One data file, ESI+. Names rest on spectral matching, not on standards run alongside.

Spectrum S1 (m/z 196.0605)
strong (>30%): 178.050 [C9H8NO3+ loss of H2O] 150.055 [C8H8NO2+ loss of CH2O2] 140.071 [C7H10NO2+ loss of C2O2]
medium (5-30%): 196.060 [C9H10NO4+ precursor] 180.029 [C8H6NO4+ loss of CH4] 179.054 122.060 [C7H8NO+ loss of C2H2O3] 151.059 139.063 123.044 [C7H7O2+ loss of C2H3NO2] 152.034 [C7H6NO3+ loss of C2H4O] 137.047
weak (<5%): 95.049 [C6H7O+] 135.031 181.037 172.953
Which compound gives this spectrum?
C9H10NO4+; most likely C9H9NO4 as [M+H]+. No structure assigned. Confidence 0.97. Elutes at 0.7 min.
Chance of each structure for C9H9NO4 [M+H]+: 2-Hydroxy-7-methoxy-2H-1,4-benzoxazin-3(4H)-one, COc1ccc2c(c1)OC(O)C(=O)N2: 0.25 | not listed: 0.75

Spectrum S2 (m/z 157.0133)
strong (>30%): 111.008 [C5H3O3+ loss of CH2O2] 139.002
medium (5-30%): 129.018 [C5H5O4+ loss of CO] 112.011 140.006 112.076 157.013 [C6H5O5+ precursor]
Annotation?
The ion is C6H5O5+. Confidence 1.00. Elutes at 0.7 min.

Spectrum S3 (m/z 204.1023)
strong (>30%): 188.071 [C11H10NO2+ loss of CH4] 146.060 [C9H8NO+ loss of C3H6O] 204.102 [C12H14NO2+ precursor] 147.044 [C9H7O2+ loss of C3H7N]
medium (5-30%): 144.081 [C10H10N+ loss of C2H4O2] 159.092 118.065 [C8H8N+ loss of C4H6O2] 189.074
weak (<5%): 148.047 139.982 132.081 [C9H10N+ loss of C3H4O2] 170.060 [C11H8NO+ loss of CH6O] 163.940
Best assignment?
The ion is C12H14NO2+. Confidence 1.00. Elutes at 1.2 min.
Chance of each structure for C12H13NO2 [M+H]+: N-cyclopropyl-3-(4-hydroxyphenyl)prop-2-enamide, O=C(C=Cc1ccc(O)cc1)NC1CC1: 0.45 | 4-(5-hydroxy-1H-indol-3-yl)butan-2-one, CC(=O)CCc1c[nH]c2ccc(O)cc12: 0.05 | 3-(4-hydroxyphenyl)-N-prop-2-enylprop-2-enamide, C=CCNC(=O)C=Cc1ccc(O)cc1: 0.05 | not listed: 0.45

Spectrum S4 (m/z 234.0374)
strong (>30%): 161.021 [C7H6NaO3+ loss of C2H3NO2] 234.037 [C9H9NNaO5+ precursor]
medium (5-30%): 186.991 230.981 205.002 158.996 162.024 86.097 160.037 [C7H7NNaO2+ loss of C2H2O3] 140.986
weak (<5%): 212.971 179.107 168.981
Which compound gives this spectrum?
C9H9NNaO5+; most likely C9H9NO5 as [M+Na]+. No structure assigned. Another ion of the same compound would help confirm this. Confidence 0.91. Elutes at 0.7 min.

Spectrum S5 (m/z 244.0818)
strong (>30%): 194.045 [C9H8NO4+ loss of CH6O2] 227.055 [C10H11O6+ loss of NH3] 167.034 [C8H7O4+ loss of C2H7NO2] 151.039 [C8H7O3+ loss of C2H7NO3]
medium (5-30%): 195.031 139.039 [C7H7O3+] 185.044 [C8H9O5+ loss of C2H5NO] 111.044 [C6H7O2+] 195.050 226.071 [C10H12NO5+ loss of H2O] 212.055 [C9H10NO5+ loss of CH4O] 209.044 [C10H9O5+ loss of H2O + NH3] 244.085 199.060 [C9H11O5+ loss of CH3NO] 228.059 198.076 [C9H12NO4+ loss of CH2O2] 142.032
weak (<5%): 222.044 162.018 141.054 [C7H9O3+] 181.050 168.039 203.055 194.020 184.063 125.061
Best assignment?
The ion is C10H14NO6+. Confidence 1.00. Elutes at 0.5 min.

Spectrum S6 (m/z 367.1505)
strong (>30%): 229.097 [C13H13N2O2+] 188.071 [C11H10NO2+] 146.060 [C9H8NO+] 332.119 349.140 156.081 [C11H10N+]
medium (5-30%): 144.081 [C10H10N+] 130.067 230.104 258.112 [C15H16NO3+] 331.134 276.126 168.083 183.094 132.082 254.085 350.150 202.089 170.062 85.029 [C4H5O2+] 218.068 [C11H10N2O3+•] 138.056 333.119 230.083 [C13H12NO3+] 189.075 131.035 206.045 271.112
What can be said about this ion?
C17H22N2O7, [M+H]+: 1-beta-D-Glucopyranosyl-L-tryptophan or an isomer (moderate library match). NC(Cc1cn(C2OC(CO)C(O)C(O)C2O)c2ccccc12)C(=O)O. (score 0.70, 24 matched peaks). Elutes at 1.0 min.

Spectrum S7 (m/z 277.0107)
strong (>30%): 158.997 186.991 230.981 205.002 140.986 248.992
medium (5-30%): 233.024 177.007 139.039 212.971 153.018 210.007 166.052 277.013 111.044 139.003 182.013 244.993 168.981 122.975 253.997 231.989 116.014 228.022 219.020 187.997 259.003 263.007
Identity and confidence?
Unassigned. Elutes at 0.7 min.

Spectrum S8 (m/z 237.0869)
strong (>30%): 136.076 [C8H10NO+] 146.060 [C9H8NO+ loss of C2H5NO3] 237.086 [C11H13N2O4+ precursor] 174.055 [C10H8NO2+ loss of CH5NO2] 192.065 [C10H10NO3+ loss of CH3NO] 213.923 94.065 [C6H8N+] 150.055 [C8H8NO2+ loss of C3H5NO2] 202.050 [C11H8NO3+ loss of H2O + NH3]
medium (5-30%): 232.053 220.061 [C11H10NO4+ loss of NH3] 203.054 143.034 140.034 175.061 214.042 118.066 164.073 120.045 [C7H6NO+] 178.052 193.071 84.960 201.925 147.065 188.062 183.914 177.056 99.009
Identity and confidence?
Formula C11H12N2O4, ion [M+H]+. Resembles Formylkynurenine (OC(=O)C(N)CC(=O)c1ccccc1NC=O) but not peak for peak; possibly an isomer. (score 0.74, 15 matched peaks). Elutes at 0.5 min.

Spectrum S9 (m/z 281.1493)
strong (>30%): 281.149 [C14H21N2O4+ precursor]
medium (5-30%): 235.144 [C13H19N2O2+ loss of CH2O2] 134.060 [C8H8NO+]
weak (<5%): 236.147 176.071 [C10H10NO2+] 107.049 [C7H7O+] 148.076 [C9H10NO+] 133.065 [C9H9O+] 135.063
Which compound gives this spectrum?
Best ion formula, uncertain: C14H21N2O4+. Confidence 0.90. Elutes at 0.6 min.

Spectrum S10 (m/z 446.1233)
strong (>30%): 130.050 [C5H8NO3+] 261.055 [C9H13N2O5S+] 171.011 [C7H7O3S+] 279.065 [C9H15N2O6S+]
medium (5-30%): 112.039 [C5H6NO2+] 177.035 [C8H7N3S+•] 317.081 [C12H17N2O6S+] 140.068 249.061 [C9H13O8+] 217.066 84.045 [C4H6NO+] 188.073 [C8H14NO2S+] 214.057 [C5H12NO8+] 402.120 125.025 430.115 153.002 [C3H5O7+] 371.096 235.078 [C13H15O2S+] 316.063 [C16H14NO4S+] 243.047
weak (<5%): 262.059 129.067 [C5H9N2O2+] 131.055 172.017 215.052 261.029
Best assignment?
C17H24N3O9S+; most likely C17H23N3O9S as [M+H]+. No structure assigned. Confidence 0.91. Elutes at 1.0 min.

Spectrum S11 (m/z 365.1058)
strong (>30%): 365.105 [C12H22NaO11+ precursor] 203.053 [C6H12NaO6+] 185.042 [C6H10NaO5+]
medium (5-30%): 215.022 263.011 188.071 244.997 197.015 281.032 173.012 204.059 219.021 233.037 186.994
weak (<5%): 201.010 214.017 281.153 257.986 213.010
What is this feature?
The ion is C12H22NaO11+. Confidence 0.98. Elutes at 0.6 min.

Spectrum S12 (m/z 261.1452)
strong (>30%): 86.097 [C5H12N+] 132.102 [C6H14NO2+]
medium (5-30%): 84.045 [C4H6NO+] 237.909 261.149 244.122 90.978 198.116
weak (<5%): 84.960 130.051 255.921 143.119 186.197
Best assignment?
C11H21N2O5+; most likely C11H20N2O5 as [M+H]+. No structure assigned. Confidence 0.78. Elutes at 1.1 min.
Chance of each structure for C11H20N2O5 [M+H]+: gamma-Glutamylleucine, CC(C)CC(NC(=O)CCC(N)C(=O)O)C(=O)O: 0.15 | gamma-Glu-Ile, CCC(C)C(NC(=O)CCC(N)C(=O)O)C(=O)O: 0.08 | not listed: 0.77

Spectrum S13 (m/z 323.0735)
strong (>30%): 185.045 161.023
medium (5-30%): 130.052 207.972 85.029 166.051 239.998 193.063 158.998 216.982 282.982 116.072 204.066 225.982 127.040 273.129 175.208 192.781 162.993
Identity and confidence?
No confident match or formula. Elutes at 0.8 min.

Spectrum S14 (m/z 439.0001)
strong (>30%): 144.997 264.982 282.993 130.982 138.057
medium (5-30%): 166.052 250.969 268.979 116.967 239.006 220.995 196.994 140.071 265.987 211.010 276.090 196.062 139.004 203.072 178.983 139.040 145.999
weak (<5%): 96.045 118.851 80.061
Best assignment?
No annotation. Elutes at 0.7 min.

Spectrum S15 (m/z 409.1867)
strong (>30%): 188.071 [C11H10NO2+]
medium (5-30%): 205.097 [C11H13N2O2+] 146.060 [C9H8NO+] 189.074
Which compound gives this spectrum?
The ion is C22H25N4O4+. Confidence 0.99. Elutes at 1.0 min.
Chance of each structure for C11H12N2O2 [2M+H]+: Tryptophan, NC(Cc1c[nH]c2ccccc12)C(=O)O: 0.30 | not listed: 0.70

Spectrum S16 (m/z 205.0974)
strong (>30%): 188.070 [C11H10NO2+ loss of NH3] 146.060 [C9H8NO+ loss of C2H5NO]
medium (5-30%): 189.074 144.081 [C10H10N+ loss of CH3NO2] 118.065 [C8H8N+ loss of C3H5NO2] 147.063 159.092 [C10H11N2+ loss of CH2O2]
weak (<5%): 170.060 [C11H8NO+ loss of H2O + NH3] 132.081 [C9H10N+ loss of C2H3NO2]
Which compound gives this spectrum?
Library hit: Tryptophan; C11H12N2O2; [M+H]+; NC(Cc1c[nH]c2ccccc12)C(=O)O. The spectrum does not separate it from O=C(O)CNCc1c[nH]c2ccccc12. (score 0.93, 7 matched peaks). Elutes at 1.0 min.

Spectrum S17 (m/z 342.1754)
strong (>30%): 117.091 [C6H13O2+]
medium (5-30%): 99.081 [C6H11O+] 163.096 [C7H15O4+] 118.094 85.029 [C4H5O2+]
Identity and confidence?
C13H28NO9+; most likely C13H24O9 as [M+NH4]+. No structure assigned. Confidence 0.98. Elutes at 1.0 min.

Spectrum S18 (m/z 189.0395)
strong (>30%): 139.003 157.013 [C6H5O5+ loss of CH4O]
medium (5-30%): 111.008 [C5H3O3+ loss of C2H6O3] 140.006
weak (<5%): 158.017 129.018 84.045
Which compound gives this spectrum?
C7H9O6+; most likely C7H8O6 as [M+H]+. No structure assigned. Confidence 0.94. Elutes at 0.6 min.
Chance of each structure for C7H8O6 [M+H]+: 2-(2-methoxy-2-oxoethylidene)butanedioic acid, COC(=O)C=C(CC(=O)O)C(=O)O: 0.26 | 3-(methoxycarbonyl)pent-2-enedioic acid, COC(=O)C(=CC(=O)O)CC(=O)O: 0.13 | not listed: 0.61

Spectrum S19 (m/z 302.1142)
strong (>30%): 147.044 [C9H7O2+] 156.077 [C6H10N3O2+] 110.071 [C5H8N3+]
medium (5-30%): 86.097 140.072 148.049 157.082 119.050 [C8H7O+] 302.118
weak (<5%): 237.912 185.167
Identity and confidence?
C15H16N3O4+; most likely C15H15N3O4 as [M+H]+. No structure assigned. Confidence 0.99. Elutes at 1.0 min.
Chance of each structure for C15H15N3O4 [M+H]+: O=C(C=Cc1ccc(O)cc1)NC(Cc1cnc[nH]1)C(=O)O (in silico): 0.13 | not listed: 0.87

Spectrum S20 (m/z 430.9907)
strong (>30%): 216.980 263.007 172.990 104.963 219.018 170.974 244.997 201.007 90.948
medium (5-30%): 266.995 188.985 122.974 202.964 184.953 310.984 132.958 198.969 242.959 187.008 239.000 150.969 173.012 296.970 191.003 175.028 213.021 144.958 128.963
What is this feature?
No annotation. Elutes at 0.7 min.

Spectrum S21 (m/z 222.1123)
strong (>30%): 222.113 [C12H16NO3+ precursor] 178.123 [C11H16NO+ loss of CO2] 119.049 [C8H7O+]
medium (5-30%): 163.039 [C9H7O3+ loss of C3H9N] 155.975 200.972 91.054 [C7H7+] 165.055 [C9H9O3+ loss of C3H7N] 176.107 [C11H14NO+ loss of CH2O2] 177.957 120.081 [C8H10N+] 135.046 156.983 113.965 121.066 141.961 159.971 93.071 [C7H9+] 200.000 179.128
weak (<5%): 166.089 174.995 175.030 84.961 176.983 162.057 149.025 137.966
What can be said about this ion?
The ion is C12H16NO3+. Confidence 0.96. Elutes at 0.7 min.

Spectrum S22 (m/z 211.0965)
strong (>30%): 167.070 [C9H11O3+ loss of C2H4O] 189.007 121.029 [C7H5O2+ loss of C4H10O2] 195.029 181.086 [C10H13O3+ loss of CH2O] 149.060 [C9H9O2+ loss of C2H6O2] 121.065 [C8H9O+ loss of C3H6O3]
medium (5-30%): 207.018 194.045 170.999 139.039 [C7H7O3+ loss of C4H8O] 166.052 186.994 162.019 205.002 138.055 158.999 85.029 [C4H5O2+] 193.933 167.036 168.076 110.061 188.927 151.041 113.965 111.045 [C6H7O2+] 164.073 98.976
Which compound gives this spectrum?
The ion is C11H15O4+. Confidence 0.99. Elutes at 0.5 min.

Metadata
Sample origin: Zea mays with Bacillus subtilis
Instrument: Q-Exactive
Preparation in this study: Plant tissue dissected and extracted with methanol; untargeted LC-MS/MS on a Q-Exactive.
Sample: treatment: Bacillus subtilis inoculation; extract: methanol; material: corn plant tissue
Project: Corn-Bacillus Interaction V
MassIVE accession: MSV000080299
